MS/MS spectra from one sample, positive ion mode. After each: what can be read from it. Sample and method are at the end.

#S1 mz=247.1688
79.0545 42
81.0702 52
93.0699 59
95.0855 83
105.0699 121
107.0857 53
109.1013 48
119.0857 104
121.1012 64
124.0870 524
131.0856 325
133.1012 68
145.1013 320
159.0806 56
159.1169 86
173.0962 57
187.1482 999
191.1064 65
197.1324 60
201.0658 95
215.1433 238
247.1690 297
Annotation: Ion formula C16H23O2+; adduct and structure open. Elutes at 4.1 min.
Annotated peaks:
m/z 79.0545 C6H7+
m/z 81.0702 C6H9+
m/z 93.0699 C7H9+
m/z 95.0855 C7H11+
m/z 105.0699 C8H9+
m/z 107.0857 C8H11+
m/z 109.1013 C8H13+
m/z 119.0857 C9H11+
m/z 121.1012 C9H13+
m/z 131.0856 C10H11+
m/z 133.1012 C10H13+
m/z 145.1013 C11H13+
m/z 159.0806 C11H11O+ loss of C5H12O
m/z 159.1169 C12H15+ loss of C4H8O2
m/z 173.0962 C12H13O+ loss of C4H10O
m/z 187.1482 C14H19+ loss of C2H4O2
m/z 191.1064 C12H15O2+ loss of C4H8
m/z 197.1324 C15H17+ loss of CH6O2
m/z 215.1433 C15H19O+ loss of CH4O
m/z 247.1690 C16H23O2+ precursor

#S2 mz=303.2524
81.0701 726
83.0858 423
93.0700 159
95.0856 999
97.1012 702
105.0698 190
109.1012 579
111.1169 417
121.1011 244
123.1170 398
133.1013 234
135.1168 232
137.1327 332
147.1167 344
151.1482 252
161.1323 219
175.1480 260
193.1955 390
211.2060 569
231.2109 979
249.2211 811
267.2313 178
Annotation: Likely formula C17H34O4 ([M+H]+, ion C17H35O4+). Elutes at 4.0 min.
Annotated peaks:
m/z 81.0701 C6H9+
m/z 83.0858 C6H11+
m/z 93.0700 C7H9+
m/z 95.0856 C7H11+
m/z 97.1012 C7H13+
m/z 105.0698 C8H9+
m/z 109.1012 C8H13+
m/z 111.1169 C8H15+
m/z 121.1011 C9H13+
m/z 123.1170 C9H15+
m/z 133.1013 C10H13+
m/z 135.1168 C10H15+
m/z 137.1327 C10H17+
m/z 147.1167 C11H15+
m/z 151.1482 C11H19+
m/z 161.1323 C12H17+
m/z 193.1955 C14H25+
m/z 211.2060 C14H27O+ loss of C3H8O3
m/z 231.2109 C17H27+ loss of H8O4
m/z 249.2211 C17H29O+ loss of 3 H2O
m/z 267.2313 C17H31O2+ loss of 2 H2O

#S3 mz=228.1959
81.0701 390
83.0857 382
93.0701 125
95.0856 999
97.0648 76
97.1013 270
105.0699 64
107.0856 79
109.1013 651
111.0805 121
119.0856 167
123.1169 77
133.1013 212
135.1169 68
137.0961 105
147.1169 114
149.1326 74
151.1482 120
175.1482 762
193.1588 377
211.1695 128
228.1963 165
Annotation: Ion formula C13H26NO2+; adduct and structure open. Elutes at 4.1 min.
Annotated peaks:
m/z 81.0701 C6H9+
m/z 83.0857 C6H11+
m/z 93.0701 C7H9+
m/z 95.0856 C7H11+
m/z 97.0648 C6H9O+
m/z 97.1013 C7H13+
m/z 105.0699 C8H9+
m/z 107.0856 C8H11+
m/z 109.1013 C8H13+
m/z 111.0805 C7H11O+
m/z 119.0856 C9H11+
m/z 123.1169 C9H15+
m/z 133.1013 C10H13+ loss of C3H13NO2
m/z 135.1169 C10H15+ loss of C3H11NO2
m/z 147.1169 C11H15+ loss of C2H11NO2
m/z 149.1326 C11H17+ loss of C2H9NO2
m/z 151.1482 C11H19+ loss of C2H7NO2
m/z 175.1482 C13H19+ loss of 2 H2O + NH3
m/z 193.1588 C13H21O+ loss of H2O + NH3
m/z 211.1695 C13H23O2+ loss of NH3
m/z 228.1963 C13H26NO2+ precursor

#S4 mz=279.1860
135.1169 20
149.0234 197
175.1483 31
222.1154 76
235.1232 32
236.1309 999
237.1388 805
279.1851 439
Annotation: Ion formula C19H23N2+; adduct and structure open. Elutes at 3.9 min.
Annotated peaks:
m/z 236.1309 C16H16N2+•
m/z 237.1388 C16H17N2+ loss of C3H6
m/z 279.1851 C19H23N2+ precursor

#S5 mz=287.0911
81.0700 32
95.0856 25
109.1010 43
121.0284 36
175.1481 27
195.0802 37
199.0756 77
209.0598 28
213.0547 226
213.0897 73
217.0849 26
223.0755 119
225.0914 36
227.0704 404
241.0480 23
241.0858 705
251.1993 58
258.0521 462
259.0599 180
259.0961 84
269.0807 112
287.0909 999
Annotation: Ion formula C16H15O5+; adduct and structure open. Elutes at 4.0 min.
Annotated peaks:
m/z 81.0700 C6H9+
m/z 121.0284 C7H5O2+
m/z 195.0802 C14H11O+ loss of C2H4O4
m/z 199.0756 C13H11O2+ loss of C3H4O3
m/z 213.0547 C13H9O3+ loss of C3H6O2
m/z 223.0755 C15H11O2+ loss of CH2O2 + H2O
m/z 225.0914 C15H13O2+ loss of CH2O3
m/z 227.0704 C14H11O3+ loss of C2H4O2
m/z 241.0858 C15H13O3+ loss of CH2O2
m/z 258.0521 C14H10O5+•
m/z 259.0599 C14H11O5+ loss of C2H4
m/z 259.0961 C15H15O4+ loss of CO
m/z 269.0807 C16H13O4+ loss of H2O
m/z 287.0909 C16H15O5+ precursor

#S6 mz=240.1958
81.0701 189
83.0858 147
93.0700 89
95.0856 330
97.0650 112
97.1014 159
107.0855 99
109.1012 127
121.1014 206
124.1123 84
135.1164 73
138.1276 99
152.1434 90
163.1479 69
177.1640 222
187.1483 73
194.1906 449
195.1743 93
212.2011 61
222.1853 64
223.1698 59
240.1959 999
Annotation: Ion formula C14H26NO2+; adduct and structure open. Elutes at 4.1 min.
Annotated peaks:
m/z 81.0701 C6H9+
m/z 83.0858 C6H11+
m/z 93.0700 C7H9+
m/z 95.0856 C7H11+
m/z 97.0650 C6H9O+
m/z 97.1014 C7H13+
m/z 107.0855 C8H11+
m/z 109.1012 C8H13+
m/z 121.1014 C9H13+
m/z 124.1123 C8H14N+
m/z 135.1164 C10H15+
m/z 138.1276 C9H16N+
m/z 152.1434 C10H18N+ loss of C4H8O2
m/z 163.1479 C12H19+ loss of C2H7NO2
m/z 177.1640 C13H21+ loss of CH5NO2
m/z 187.1483 C14H19+ loss of 2 H2O + NH3
m/z 194.1906 C13H24N+ loss of CH2O2
m/z 195.1743 C13H23O+ loss of CH3NO
m/z 212.2011 C13H26NO+ loss of CO
m/z 222.1853 C14H24NO+ loss of H2O
m/z 223.1698 C14H23O2+ loss of NH3
m/z 240.1959 C14H26NO2+ precursor

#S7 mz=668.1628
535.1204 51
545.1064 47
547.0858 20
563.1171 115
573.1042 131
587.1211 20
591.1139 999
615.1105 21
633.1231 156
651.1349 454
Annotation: Likely formula C32H26O15 ([M+NH4]+, ion C32H30NO15+). Elutes at 3.9 min.
Annotated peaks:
m/z 545.1064 C29H21O11+
m/z 563.1171 C29H23O12+
m/z 573.1042 C30H21O12+ loss of C2H9NO3
m/z 591.1139 C30H23O13+ loss of C2H7NO2
m/z 633.1231 C32H25O14+ loss of H2O + NH3
m/z 651.1349 C32H27O15+ loss of NH3

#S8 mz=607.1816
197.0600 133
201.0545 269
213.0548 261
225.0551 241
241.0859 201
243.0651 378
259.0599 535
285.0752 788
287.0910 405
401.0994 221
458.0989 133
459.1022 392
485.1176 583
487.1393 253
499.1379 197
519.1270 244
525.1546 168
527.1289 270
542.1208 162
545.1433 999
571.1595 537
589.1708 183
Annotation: Likely formula C32H30O12 ([M+H]+, ion C32H31O12+). Elutes at 4.0 min.
Annotated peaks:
m/z 197.0600 C13H9O2+
m/z 201.0545 C12H9O3+
m/z 213.0548 C13H9O3+
m/z 225.0551 C14H9O3+
m/z 241.0859 C15H13O3+
m/z 243.0651 C14H11O4+
m/z 259.0599 C14H11O5+
m/z 285.0752 C16H13O5+
m/z 287.0910 C16H15O5+
m/z 458.0989 C26H18O8+•
m/z 487.1393 C28H23O8+
m/z 499.1379 C29H23O8+
m/z 519.1270 C28H23O10+ loss of C4H8O2
m/z 525.1546 C31H25O8+ loss of CH6O4
m/z 542.1208 C30H22O10+•
m/z 545.1433 C30H25O10+ loss of C2H6O2
m/z 571.1595 C32H27O10+ loss of 2 H2O
m/z 589.1708 C32H29O11+ loss of H2O

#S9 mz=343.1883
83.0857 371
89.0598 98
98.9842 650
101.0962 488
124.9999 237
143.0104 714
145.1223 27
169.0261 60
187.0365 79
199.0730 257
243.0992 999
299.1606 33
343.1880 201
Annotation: Likely formula C14H31O7P ([M+H]+, ion C14H32O7P+). Elutes at 4.1 min.
Annotated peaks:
m/z 83.0857 C6H11+
m/z 89.0598 C4H9O2+
m/z 98.9842 H4O4P+
m/z 101.0962 C6H13O+
m/z 124.9999 C2H6O4P+
m/z 143.0104 C2H8O5P+
m/z 169.0261 C4H10O5P+
m/z 187.0365 C4H12O6P+
m/z 199.0730 C6H16O5P+
m/z 243.0992 C8H20O6P+
m/z 343.1880 C14H32O7P+ precursor
Ranked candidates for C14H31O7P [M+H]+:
0.59 bis(2-butoxyethyl) 2-hydroxyethyl phosphate, CCCCOCCOP(=O)(OCCO)OCCOCCCC
0.05 CCCCOCCOCCOP(=O)(O)OCCOCCCC (in silico)
0.36 not listed

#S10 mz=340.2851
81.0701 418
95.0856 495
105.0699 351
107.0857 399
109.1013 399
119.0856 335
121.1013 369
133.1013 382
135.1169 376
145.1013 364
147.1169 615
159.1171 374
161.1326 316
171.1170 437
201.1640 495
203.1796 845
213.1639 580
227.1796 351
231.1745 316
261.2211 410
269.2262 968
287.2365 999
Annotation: Level 3: related to the [M+NH4]+ ion of a known compound, CC(CCC1(C)C(C)CCC2(CO)C(CO)=CCCC21)CC(=O)O, with -O (-15.9949 Da). (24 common, 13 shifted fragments) Formula C20H34O3, [M+NH4]+. Reads as one oxygen fewer (a deoxy form). The scaffold is a hypothesis. Elutes at 4.1 min.
Annotated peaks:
m/z 81.0701 C6H9+
m/z 95.0856 C7H11+
m/z 105.0699 C8H9+
m/z 107.0857 C8H11+
m/z 109.1013 C8H13+
m/z 119.0856 C9H11+
m/z 121.1013 C9H13+
m/z 133.1013 C10H13+
m/z 135.1169 C10H15+
m/z 145.1013 C11H13+
m/z 147.1169 C11H15+
m/z 159.1171 C12H15+
m/z 161.1326 C12H17+
m/z 171.1170 C13H15+
m/z 227.1796 C17H23+
m/z 269.2262 C20H29+ loss of H9NO3
m/z 287.2365 C20H31O+ loss of 2 H2O + NH3

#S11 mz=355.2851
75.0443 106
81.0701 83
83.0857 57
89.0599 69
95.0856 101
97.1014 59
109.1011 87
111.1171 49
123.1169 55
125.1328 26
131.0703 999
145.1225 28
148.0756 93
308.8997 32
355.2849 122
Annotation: Ion formula C21H39O4+; adduct and structure open. Elutes at 4.0 min.
Annotated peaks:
m/z 75.0443 C3H7O2+
m/z 81.0701 C6H9+
m/z 83.0857 C6H11+
m/z 95.0856 C7H11+
m/z 97.1014 C7H13+
m/z 109.1011 C8H13+
m/z 111.1171 C8H15+
m/z 123.1169 C9H15+
m/z 131.0703 C6H11O3+
m/z 355.2849 C21H39O4+ precursor

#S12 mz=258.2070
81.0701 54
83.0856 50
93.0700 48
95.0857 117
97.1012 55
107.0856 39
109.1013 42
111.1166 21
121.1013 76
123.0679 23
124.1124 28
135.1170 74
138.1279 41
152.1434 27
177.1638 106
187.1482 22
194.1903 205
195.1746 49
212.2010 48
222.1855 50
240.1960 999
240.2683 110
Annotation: Likely formula C14H27NO3 ([M+H]+, ion C14H28NO3+). Elutes at 4.1 min.
Annotated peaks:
m/z 81.0701 C6H9+
m/z 83.0856 C6H11+
m/z 93.0700 C7H9+
m/z 95.0857 C7H11+
m/z 97.1012 C7H13+
m/z 109.1013 C8H13+
m/z 121.1013 C9H13+
m/z 135.1170 C10H15+
m/z 138.1279 C9H16N+
m/z 177.1638 C13H21+ loss of CH7NO3
m/z 194.1903 C13H24N+ loss of CH2O2 + H2O
m/z 195.1746 C13H23O+ loss of CH5NO2
m/z 212.2010 C13H26NO+ loss of CH2O2
m/z 222.1855 C14H24NO+ loss of 2 H2O
m/z 240.1960 C14H26NO2+ loss of H2O
Ranked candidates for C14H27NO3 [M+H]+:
0.12 14-amino-14-oxotetradecanoic acid, NC(=O)CCCCCCCCCCCCC(=O)O (in silico)
0.06 14-amino-7-oxotetradecanoic acid, NCCCCCCCC(=O)CCCCCC(=O)O
0.82 not listed

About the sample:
Source: Amycolatopsis
Instrument: Q-Exactive
Study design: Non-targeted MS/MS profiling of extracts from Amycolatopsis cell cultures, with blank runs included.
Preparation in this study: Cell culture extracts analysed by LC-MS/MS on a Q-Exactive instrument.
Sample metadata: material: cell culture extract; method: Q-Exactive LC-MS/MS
Data set: Amycolatopsis Extracts
MassIVE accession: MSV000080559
